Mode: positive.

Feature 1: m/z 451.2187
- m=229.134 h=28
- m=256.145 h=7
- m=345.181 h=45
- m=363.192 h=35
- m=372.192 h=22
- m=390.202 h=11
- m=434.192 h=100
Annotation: Best ion formula, uncertain: C21H31N4O7+. Estimated probability 0.55. Retention 305 s.
Peak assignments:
  229.134 C14H17N2O+
  256.145 C15H18N3O+
  345.181 C19H25N2O4+
  363.192 C19H27N2O5+ (C2H4N2O2 lost)
  372.192 C20H26N3O4+ (CH5NO3 lost)
  390.202 C20H28N3O5+ (CH3NO2 lost)
  434.192 C21H28N3O7+ (NH3 lost)

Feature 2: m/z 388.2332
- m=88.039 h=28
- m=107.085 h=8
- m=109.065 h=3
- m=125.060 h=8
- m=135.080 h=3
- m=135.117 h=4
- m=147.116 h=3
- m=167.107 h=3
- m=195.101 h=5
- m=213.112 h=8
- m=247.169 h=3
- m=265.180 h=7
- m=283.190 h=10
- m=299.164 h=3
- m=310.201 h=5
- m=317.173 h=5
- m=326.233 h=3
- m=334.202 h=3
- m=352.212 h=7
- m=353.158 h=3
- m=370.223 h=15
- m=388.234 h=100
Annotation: Best ion formula, uncertain: C19H34NO7+. Estimated probability 0.75. Retention 310 s.
Peak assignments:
  88.039 C3H6NO2+
  107.085 C8H11+
  109.065 C7H9O+
  125.060 C7H9O2+
  135.080 C9H11O+
  135.117 C10H15+
  147.116 C11H15+
  167.107 C10H15O2+
  195.101 C11H15O3+
  213.112 C11H17O4+
  247.169 C16H23O2+
  265.180 C16H25O3+
  283.190 C16H27O4+
  299.164 C19H23O3+ (H11NO4 lost)
  310.201 C17H28NO4+ (C2H6O3 lost)
  326.233 C18H32NO4+ (CH2O3 lost)
  334.202 C19H28NO4+ (3 H2O lost)
  352.212 C19H30NO5+ (2 H2O lost)
  370.223 C19H32NO6+ (H2O lost)
  388.234 C19H34NO7+ (precursor)

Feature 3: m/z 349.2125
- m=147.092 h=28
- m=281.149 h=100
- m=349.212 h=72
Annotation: Best ion formula, uncertain: C19H29N2O4+. Estimated probability 0.58. Retention 316 s.
Peak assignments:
  147.092 C9H11N2+
  281.149 C14H21N2O4+ (C5H8 lost)
  349.212 C19H29N2O4+ (precursor)

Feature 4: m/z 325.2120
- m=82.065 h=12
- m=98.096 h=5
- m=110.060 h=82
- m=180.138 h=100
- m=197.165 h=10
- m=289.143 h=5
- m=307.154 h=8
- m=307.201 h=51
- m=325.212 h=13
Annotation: The ion is C17H29N2O4+. Estimated probability 0.99. Retention 320 s.
Peak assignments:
  82.065 C5H8N+
  98.096 C6H12N+
  110.060 C6H8NO+
  180.138 C11H18NO+
  197.165 C11H21N2O+
  307.201 C17H27N2O3+ (H2O lost)
  325.212 C17H29N2O4+ (precursor)

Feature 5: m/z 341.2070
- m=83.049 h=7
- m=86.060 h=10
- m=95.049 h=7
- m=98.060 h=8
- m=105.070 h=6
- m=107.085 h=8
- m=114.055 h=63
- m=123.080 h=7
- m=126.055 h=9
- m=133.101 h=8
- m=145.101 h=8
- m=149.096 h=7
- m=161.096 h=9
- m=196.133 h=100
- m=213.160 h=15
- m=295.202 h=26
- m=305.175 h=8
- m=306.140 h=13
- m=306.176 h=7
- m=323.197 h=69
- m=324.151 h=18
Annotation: The ion is C17H29N2O5+. Estimated probability 1.00. Retention 321 s.
Peak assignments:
  83.049 C5H7O+
  86.060 C4H8NO+
  95.049 C6H7O+
  98.060 C5H8NO+
  105.070 C8H9+
  107.085 C8H11+
  114.055 C5H8NO2+
  123.080 C8H11O+
  126.055 C6H8NO2+
  133.101 C10H13+
  145.101 C11H13+
  149.096 C10H13O+
  161.096 C11H13O+
  196.133 C11H18NO2+
  213.160 C11H21N2O2+
  295.202 C16H27N2O3+ (CH2O2 lost)
  323.197 C17H27N2O4+ (H2O lost)

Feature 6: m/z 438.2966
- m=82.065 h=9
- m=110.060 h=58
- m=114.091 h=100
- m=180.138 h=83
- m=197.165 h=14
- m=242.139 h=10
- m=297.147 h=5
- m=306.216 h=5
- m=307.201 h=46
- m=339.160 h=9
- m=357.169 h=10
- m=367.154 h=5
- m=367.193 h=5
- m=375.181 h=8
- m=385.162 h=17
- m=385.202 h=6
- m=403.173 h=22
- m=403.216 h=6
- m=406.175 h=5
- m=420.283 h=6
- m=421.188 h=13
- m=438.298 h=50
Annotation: The ion is C23H40N3O5+. Estimated probability 0.98. Retention 342 s.
Peak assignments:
  82.065 C5H8N+
  110.060 C6H8NO+
  114.091 C6H12NO+
  180.138 C11H18NO+
  197.165 C11H21N2O+
  242.139 C12H20NO4+
  307.201 C17H27N2O3+
  438.298 C23H40N3O5+ (precursor)

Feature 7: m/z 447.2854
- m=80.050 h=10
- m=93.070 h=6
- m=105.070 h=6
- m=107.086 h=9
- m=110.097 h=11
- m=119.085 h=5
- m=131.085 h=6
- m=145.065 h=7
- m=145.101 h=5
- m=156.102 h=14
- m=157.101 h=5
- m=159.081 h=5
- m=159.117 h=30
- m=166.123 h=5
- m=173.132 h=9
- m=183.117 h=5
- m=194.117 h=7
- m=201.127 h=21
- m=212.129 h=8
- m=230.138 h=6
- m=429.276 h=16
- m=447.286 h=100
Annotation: The ion is C25H39N2O5+. Estimated probability 0.94. Retention 343 s.
Peak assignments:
  80.050 C5H6N+
  93.070 C7H9+
  105.070 C8H9+
  107.086 C8H11+
  110.097 C7H12N+
  119.085 C9H11+
  131.085 C10H11+
  145.065 C10H9O+
  145.101 C11H13+
  156.102 C8H14NO2+
  157.101 C12H13+
  159.081 C11H11O+
  159.117 C12H15+
  166.123 C10H16NO+
  173.132 C13H17+
  183.117 C14H15+
  194.117 C11H16NO2+
  201.127 C14H17O+
  212.129 C11H18NO3+
  230.138 C11H20NO4+
  429.276 C25H37N2O4+ (H2O lost)
  447.286 C25H39N2O5+ (precursor)

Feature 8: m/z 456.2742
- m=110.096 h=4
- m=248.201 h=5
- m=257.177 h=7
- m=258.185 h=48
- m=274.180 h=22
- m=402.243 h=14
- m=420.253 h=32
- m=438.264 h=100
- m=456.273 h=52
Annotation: The ion is C27H38NO5+. Estimated probability 0.99. Retention 358 s.
Peak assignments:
  110.096 C7H12N+
  248.201 C16H26NO+
  258.185 C17H24NO+
  274.180 C17H24NO2+
  402.243 C27H32NO2+ (3 H2O lost)
  420.253 C27H34NO3+ (2 H2O lost)
  438.264 C27H36NO4+ (H2O lost)
  456.273 C27H38NO5+ (precursor)

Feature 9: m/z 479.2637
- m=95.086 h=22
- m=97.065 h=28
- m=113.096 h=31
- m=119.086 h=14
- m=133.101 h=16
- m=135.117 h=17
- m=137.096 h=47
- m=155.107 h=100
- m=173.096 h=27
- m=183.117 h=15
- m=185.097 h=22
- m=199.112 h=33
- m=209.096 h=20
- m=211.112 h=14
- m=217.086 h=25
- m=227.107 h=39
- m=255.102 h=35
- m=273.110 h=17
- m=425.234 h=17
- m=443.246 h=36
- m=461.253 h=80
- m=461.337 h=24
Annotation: Formula only (level 4): ion C26H39O8+; adduct uncertain. Retention 359 s.
Peak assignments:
  95.086 C7H11+
  97.065 C6H9O+
  113.096 C7H13O+
  119.086 C9H11+
  133.101 C10H13+
  135.117 C10H15+
  137.096 C9H13O+
  155.107 C9H15O2+
  173.096 C12H13O+
  183.117 C14H15+
  185.097 C13H13O+
  199.112 C14H15O+
  209.096 C15H13O+
  211.112 C15H15O+
  217.086 C13H13O3+
  227.107 C15H15O2+
  255.102 C16H15O3+
  461.253 C26H37O7+ (H2O lost)

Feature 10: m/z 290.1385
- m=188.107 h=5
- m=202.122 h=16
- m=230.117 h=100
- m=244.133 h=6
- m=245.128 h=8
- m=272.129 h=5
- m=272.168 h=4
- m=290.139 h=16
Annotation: The ion is C16H20NO4+. Estimated probability 1.00. Retention 375 s.
Peak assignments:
  188.107 C12H14NO+
  202.122 C13H16NO+ (C3H4O3 lost)
  230.117 C14H16NO2+ (C2H4O2 lost)
  244.133 C15H18NO2+ (CH2O2 lost)
  290.139 C16H20NO4+ (precursor)

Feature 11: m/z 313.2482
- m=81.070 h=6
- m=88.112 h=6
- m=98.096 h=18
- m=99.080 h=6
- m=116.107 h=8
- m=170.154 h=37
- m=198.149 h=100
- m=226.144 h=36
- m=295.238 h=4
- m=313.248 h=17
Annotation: Ion C17H33N2O3+, likely [M+H]+ of C17H32N2O3; structure open. Estimated probability 0.86. Retention 381 s.
Possible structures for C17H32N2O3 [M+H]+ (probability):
  CCCCCNC(=O)CCCCC(=O)NCCCCCC=O (in silico): 11%
  none of these: 89%
Peak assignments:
  81.070 C6H9+
  88.112 C5H14N+
  98.096 C6H12N+
  99.080 C6H11O+
  116.107 C6H14NO+
  170.154 C10H20NO+
  198.149 C11H20NO2+
  226.144 C12H20NO3+ (C5H13N lost)
  295.238 C17H31N2O2+ (H2O lost)
  313.248 C17H33N2O3+ (precursor)

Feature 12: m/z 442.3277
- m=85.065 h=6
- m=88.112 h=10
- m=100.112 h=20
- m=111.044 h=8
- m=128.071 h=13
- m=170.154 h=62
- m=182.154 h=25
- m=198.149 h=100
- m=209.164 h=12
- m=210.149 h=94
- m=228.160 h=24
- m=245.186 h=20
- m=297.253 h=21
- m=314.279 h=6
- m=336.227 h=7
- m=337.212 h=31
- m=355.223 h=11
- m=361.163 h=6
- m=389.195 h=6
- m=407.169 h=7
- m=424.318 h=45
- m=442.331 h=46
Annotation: Ion C23H44N3O5+, likely [M+H]+ of C23H43N3O5; structure open. Estimated probability 0.97. Retention 383 s.
Peak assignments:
  85.065 C5H9O+
  88.112 C5H14N+
  100.112 C6H14N+
  111.044 C6H7O2+
  128.071 C6H10NO2+
  170.154 C10H20NO+
  182.154 C11H20NO+
  198.149 C11H20NO2+
  209.164 C12H21N2O+
  210.149 C12H20NO2+
  228.160 C12H22NO3+
  245.186 C12H25N2O3+
  297.253 C17H33N2O2+
  314.279 C17H36N3O2+
  355.223 C18H31N2O5+ (C5H13N lost)
  424.318 C23H42N3O4+ (H2O lost)
  442.331 C23H44N3O5+ (precursor)

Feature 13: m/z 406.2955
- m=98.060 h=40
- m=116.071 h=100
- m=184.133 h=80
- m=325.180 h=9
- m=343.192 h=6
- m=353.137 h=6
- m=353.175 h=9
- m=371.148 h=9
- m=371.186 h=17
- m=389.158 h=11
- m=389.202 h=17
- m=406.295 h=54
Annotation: The ion is C24H40NO4+. Estimated probability 0.96. Retention 386 s.
Peak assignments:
  98.060 C5H8NO+
  116.071 C5H10NO2+
  184.133 C10H18NO2+
  406.295 C24H40NO4+ (precursor)

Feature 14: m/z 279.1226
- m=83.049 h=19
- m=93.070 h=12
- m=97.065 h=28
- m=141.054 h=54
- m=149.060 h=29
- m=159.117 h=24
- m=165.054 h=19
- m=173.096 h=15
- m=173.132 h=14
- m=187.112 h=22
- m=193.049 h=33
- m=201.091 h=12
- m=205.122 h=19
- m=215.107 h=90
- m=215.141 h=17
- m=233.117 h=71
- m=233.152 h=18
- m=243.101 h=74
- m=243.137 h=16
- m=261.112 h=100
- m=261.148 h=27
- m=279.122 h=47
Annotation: The ion is C15H19O5+. Estimated probability 1.00. Retention 386 s.
Peak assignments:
  83.049 C5H7O+
  93.070 C7H9+
  97.065 C6H9O+
  141.054 C7H9O3+
  149.060 C9H9O2+
  159.117 C12H15+
  165.054 C9H9O3+
  173.096 C12H13O+
  173.132 C13H17+
  187.112 C13H15O+ (C2H4O4 lost)
  193.049 C10H9O4+ (C5H10O lost)
  201.091 C13H13O2+ (C2H6O3 lost)
  205.122 C13H17O2+ (C2H2O3 lost)
  215.107 C14H15O2+ (CH2O2 + H2O lost)
  233.117 C14H17O3+ (CH2O2 lost)
  243.101 C15H15O3+ (2 H2O lost)
  261.112 C15H17O4+ (H2O lost)
  279.122 C15H19O5+ (precursor)

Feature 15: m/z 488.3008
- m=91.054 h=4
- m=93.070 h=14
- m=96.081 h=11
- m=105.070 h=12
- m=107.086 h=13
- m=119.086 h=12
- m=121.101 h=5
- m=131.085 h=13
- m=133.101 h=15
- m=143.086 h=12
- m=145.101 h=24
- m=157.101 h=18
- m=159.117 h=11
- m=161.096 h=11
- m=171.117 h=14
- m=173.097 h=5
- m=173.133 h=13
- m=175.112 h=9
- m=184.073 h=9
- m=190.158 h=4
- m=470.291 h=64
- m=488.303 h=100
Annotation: The ion is C28H42NO6+. Estimated probability 1.00. Retention 389 s.
Peak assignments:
  91.054 C7H7+
  93.070 C7H9+
  96.081 C6H10N+
  105.070 C8H9+
  107.086 C8H11+
  119.086 C9H11+
  121.101 C9H13+
  131.085 C10H11+
  133.101 C10H13+
  143.086 C11H11+
  145.101 C11H13+
  157.101 C12H13+
  159.117 C12H15+
  161.096 C11H13O+
  171.117 C13H15+
  173.097 C12H13O+
  173.133 C13H17+
  175.112 C12H15O+
  184.073 C9H12O4+•
  190.158 C13H20N+
  470.291 C28H40NO5+ (H2O lost)
  488.303 C28H42NO6+ (precursor)

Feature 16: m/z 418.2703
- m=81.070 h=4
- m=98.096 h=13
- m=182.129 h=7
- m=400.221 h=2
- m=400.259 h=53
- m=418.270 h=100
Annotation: Ion C23H36N3O4+, likely [M+H]+ of C23H35N3O4; structure open. Estimated probability 0.89. Retention 394 s.
Peak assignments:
  81.070 C6H9+
  98.096 C6H12N+
  182.129 C9H16N3O+
  400.259 C23H34N3O3+ (H2O lost)
  418.270 C23H36N3O4+ (precursor)

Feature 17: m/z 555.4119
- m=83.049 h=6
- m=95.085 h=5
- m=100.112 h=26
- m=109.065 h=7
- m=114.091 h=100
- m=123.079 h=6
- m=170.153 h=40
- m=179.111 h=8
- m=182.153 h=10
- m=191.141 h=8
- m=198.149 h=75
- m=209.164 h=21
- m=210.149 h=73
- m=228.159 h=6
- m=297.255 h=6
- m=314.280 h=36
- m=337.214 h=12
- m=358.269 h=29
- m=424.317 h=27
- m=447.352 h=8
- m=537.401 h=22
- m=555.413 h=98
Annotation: Ion C29H55N4O6+, likely [M+H]+ of C29H54N4O6; structure open. Class: Fatty Acyls. Estimated probability 0.97. Retention 394 s.
Peak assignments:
  83.049 C5H7O+
  95.085 C7H11+
  100.112 C6H14N+
  109.065 C7H9O+
  114.091 C6H12NO+
  170.153 C10H20NO+
  182.153 C11H20NO+
  198.149 C11H20NO2+
  209.164 C12H21N2O+
  210.149 C12H20NO2+
  228.159 C12H22NO3+
  314.280 C17H36N3O2+
  358.269 C18H36N3O4+
  424.317 C23H42N3O4+
  537.401 C29H53N4O5+ (H2O lost)
  555.413 C29H55N4O6+ (precursor)

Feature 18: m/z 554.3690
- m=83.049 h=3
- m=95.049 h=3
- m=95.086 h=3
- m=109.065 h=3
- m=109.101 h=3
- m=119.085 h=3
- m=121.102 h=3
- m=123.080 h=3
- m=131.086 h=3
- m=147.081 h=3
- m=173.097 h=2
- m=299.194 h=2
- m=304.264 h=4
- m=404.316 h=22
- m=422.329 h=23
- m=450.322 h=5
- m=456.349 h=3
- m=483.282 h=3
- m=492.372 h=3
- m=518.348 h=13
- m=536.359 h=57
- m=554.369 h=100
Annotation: The ion is C30H52NO8+. Estimated probability 0.95. Retention 401 s.
Peak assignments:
  83.049 C5H7O+
  95.049 C6H7O+
  95.086 C7H11+
  109.065 C7H9O+
  109.101 C8H13+
  119.085 C9H11+
  121.102 C9H13+
  123.080 C8H11O+
  131.086 C10H11+
  147.081 C10H11O+
  173.097 C12H13O+
  304.264 C20H34NO+
  404.316 C25H42NO3+
  450.322 C26H44NO5+
  518.348 C30H48NO6+ (2 H2O lost)
  536.359 C30H50NO7+ (H2O lost)
  554.369 C30H52NO8+ (precursor)

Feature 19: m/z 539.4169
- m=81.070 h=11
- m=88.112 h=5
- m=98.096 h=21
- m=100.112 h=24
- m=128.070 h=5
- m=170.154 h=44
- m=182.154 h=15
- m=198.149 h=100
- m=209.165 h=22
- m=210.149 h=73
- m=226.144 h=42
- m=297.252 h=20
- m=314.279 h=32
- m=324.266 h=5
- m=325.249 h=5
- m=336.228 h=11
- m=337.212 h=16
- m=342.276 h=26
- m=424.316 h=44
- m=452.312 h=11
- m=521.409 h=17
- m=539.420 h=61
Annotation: Ion C29H55N4O5+, likely [M+H]+ of C29H54N4O5; structure open. Class: Fatty Acyls. Estimated probability 0.98. Retention 406 s.
Peak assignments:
  81.070 C6H9+
  88.112 C5H14N+
  98.096 C6H12N+
  100.112 C6H14N+
  128.070 C6H10NO2+
  170.154 C10H20NO+
  182.154 C11H20NO+
  198.149 C11H20NO2+
  209.165 C12H21N2O+
  210.149 C12H20NO2+
  226.144 C12H20NO3+
  325.249 C18H33N2O3+
  336.228 C18H30N3O3+
  337.212 C18H29N2O4+
  424.316 C23H42N3O4+
  452.312 C24H42N3O5+ (C5H13N lost)
  539.420 C29H55N4O5+ (precursor)

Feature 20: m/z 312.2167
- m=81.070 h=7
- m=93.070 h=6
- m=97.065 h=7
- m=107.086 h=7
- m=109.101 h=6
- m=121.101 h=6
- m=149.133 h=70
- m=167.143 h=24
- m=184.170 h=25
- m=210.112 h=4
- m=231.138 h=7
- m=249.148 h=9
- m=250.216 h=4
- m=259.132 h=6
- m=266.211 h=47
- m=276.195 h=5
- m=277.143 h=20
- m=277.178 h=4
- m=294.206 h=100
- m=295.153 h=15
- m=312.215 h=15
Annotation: The ion is C17H30NO4+. Estimated probability 1.00. Retention 413 s.
Peak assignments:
  81.070 C6H9+
  93.070 C7H9+
  97.065 C6H9O+
  107.086 C8H11+
  109.101 C8H13+
  121.101 C9H13+
  149.133 C11H17+
  167.143 C11H19O+
  184.170 C11H22NO+
  210.112 C11H16NO3+
  231.138 C15H19O2+ (C2H11NO2 lost)
  249.148 C15H21O3+ (C2H9NO lost)
  250.216 C16H28NO+ (CH2O3 lost)
  266.211 C16H28NO2+ (CH2O2 lost)
  276.195 C17H26NO2+ (2 H2O lost)
  294.206 C17H28NO3+ (H2O lost)
  312.215 C17H30NO4+ (precursor)

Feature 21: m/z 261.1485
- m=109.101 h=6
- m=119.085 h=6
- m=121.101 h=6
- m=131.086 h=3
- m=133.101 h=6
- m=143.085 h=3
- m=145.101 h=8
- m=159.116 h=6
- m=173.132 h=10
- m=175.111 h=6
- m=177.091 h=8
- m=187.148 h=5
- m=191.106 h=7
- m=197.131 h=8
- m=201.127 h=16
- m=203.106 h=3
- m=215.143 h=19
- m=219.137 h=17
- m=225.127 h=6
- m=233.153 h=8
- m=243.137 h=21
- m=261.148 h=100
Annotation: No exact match. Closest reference: artemisinin, CC1CCC2C(C)C(=O)OC3OC4(C)CCC1C32OO4 ([M+H-2H2O]+ 247.1329), shifted by +14.0157 (+CH2). (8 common, 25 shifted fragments) That gives C16H21O3+. Probably one more CH2 (methylated form or homolog); the site is not known. The scaffold is a hypothesis. Retention 414 s.
Peak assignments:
  109.101 C8H13+
  119.085 C9H11+
  121.101 C9H13+
  131.086 C10H11+
  133.101 C10H13+
  143.085 C11H11+
  145.101 C11H13+
  159.116 C12H15+
  173.132 C13H17+ (C3H4O3 lost)
  175.111 C12H15O+ (C4H6O2 lost)
  177.091 C11H13O2+ (C5H8O lost)
  187.148 C14H19+ (C2H2O3 lost)
  191.106 C12H15O2+ (C4H6O lost)
  201.127 C14H17O+ (C2H4O2 lost)
  203.106 C13H15O2+ (C3H6O lost)
  215.143 C15H19O+ (CH2O2 lost)
  219.137 C14H19O2+ (C2H2O lost)
  225.127 C16H17O+ (2 H2O lost)
  233.153 C15H21O2+ (CO lost)
  243.137 C16H19O2+ (H2O lost)
  261.148 C16H21O3+ (precursor)

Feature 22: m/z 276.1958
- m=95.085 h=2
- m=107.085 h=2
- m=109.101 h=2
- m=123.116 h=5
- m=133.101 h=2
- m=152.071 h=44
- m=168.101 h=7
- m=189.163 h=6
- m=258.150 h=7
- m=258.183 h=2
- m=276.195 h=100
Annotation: The ion is C17H26NO2+. Estimated probability 0.92. Retention 415 s.
Peak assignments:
  95.085 C7H11+
  107.085 C8H11+
  109.101 C8H13+
  123.116 C9H15+
  133.101 C10H13+
  152.071 C8H10NO2+
  168.101 C9H14NO2+
  189.163 C14H21+ (C3H5NO2 lost)
  276.195 C17H26NO2+ (precursor)

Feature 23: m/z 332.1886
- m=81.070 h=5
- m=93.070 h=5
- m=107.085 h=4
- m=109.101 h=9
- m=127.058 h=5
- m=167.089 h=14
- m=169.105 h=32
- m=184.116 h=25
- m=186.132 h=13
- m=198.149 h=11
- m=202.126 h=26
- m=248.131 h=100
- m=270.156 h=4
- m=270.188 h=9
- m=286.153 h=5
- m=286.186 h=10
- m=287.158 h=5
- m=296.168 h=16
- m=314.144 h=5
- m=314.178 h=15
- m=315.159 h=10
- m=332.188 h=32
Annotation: The ion is C16H30NO4S+. Estimated probability 0.97. Retention 419 s.
Peak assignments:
  81.070 C6H9+
  93.070 C7H9+
  107.085 C8H11+
  109.101 C8H13+
  127.058 C7H11S+
  167.089 C10H15S+
  169.105 C10H17S+
  184.116 C10H18NS+
  186.132 C10H20NS+
  198.149 C11H20NO2+
  202.126 C10H20NOS+
  248.131 C11H22NO3S+ (C5H8O lost)
  270.188 C15H28NOS+ (CH2O3 lost)
  296.168 C16H26NO2S+ (2 H2O lost)
  314.178 C16H28NO3S+ (H2O lost)
  332.188 C16H30NO4S+ (precursor)

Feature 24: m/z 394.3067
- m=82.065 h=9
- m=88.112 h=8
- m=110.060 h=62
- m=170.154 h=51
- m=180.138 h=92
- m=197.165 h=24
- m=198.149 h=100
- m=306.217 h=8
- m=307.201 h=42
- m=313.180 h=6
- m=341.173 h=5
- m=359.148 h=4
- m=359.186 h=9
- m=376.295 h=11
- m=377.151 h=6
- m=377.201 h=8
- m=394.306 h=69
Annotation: The ion is C22H40N3O3+. Estimated probability 0.97. Retention 436 s.
Peak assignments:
  82.065 C5H8N+
  88.112 C5H14N+
  110.060 C6H8NO+
  170.154 C10H20NO+
  180.138 C11H18NO+
  197.165 C11H21N2O+
  198.149 C11H20NO2+
  306.217 C17H28N3O2+ (C5H12O lost)
  307.201 C17H27N2O3+ (C5H13N lost)
  376.295 C22H38N3O2+ (H2O lost)
  394.306 C22H40N3O3+ (precursor)

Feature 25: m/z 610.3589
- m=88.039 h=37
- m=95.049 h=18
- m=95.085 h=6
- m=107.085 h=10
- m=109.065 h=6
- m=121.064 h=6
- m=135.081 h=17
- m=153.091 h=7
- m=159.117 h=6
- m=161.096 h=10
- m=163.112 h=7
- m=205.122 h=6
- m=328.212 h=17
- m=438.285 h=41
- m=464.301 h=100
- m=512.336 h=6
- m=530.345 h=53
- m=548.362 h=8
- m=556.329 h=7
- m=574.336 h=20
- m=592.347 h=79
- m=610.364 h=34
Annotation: The ion is C32H52NO10+. Estimated probability 0.96. Retention 453 s.
Peak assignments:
  88.039 C3H6NO2+
  95.049 C6H7O+
  95.085 C7H11+
  107.085 C8H11+
  109.065 C7H9O+
  121.064 C8H9O+
  135.081 C9H11O+
  153.091 C9H13O2+
  159.117 C12H15+
  161.096 C11H13O+
  163.112 C11H15O+
  205.122 C13H17O2+
  328.212 C17H30NO5+
  438.285 C24H40NO6+
  464.301 C26H42NO6+
  512.336 C31H46NO5+ (CH6O5 lost)
  530.345 C28H50O9+•
  556.329 C32H46NO7+ (3 H2O lost)
  574.336 C32H48NO8+ (2 H2O lost)
  592.347 C32H50NO9+ (H2O lost)
  610.364 C32H52NO10+ (precursor)

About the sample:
Source given for the study: environmental samples
Mass spectrometer: Q Exactive
Material: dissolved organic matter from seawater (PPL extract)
Extract: solid phase extraction (PPL), methanol
Method: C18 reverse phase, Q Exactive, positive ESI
Dataset: Lab ETNP 2017 and 2018
Accession: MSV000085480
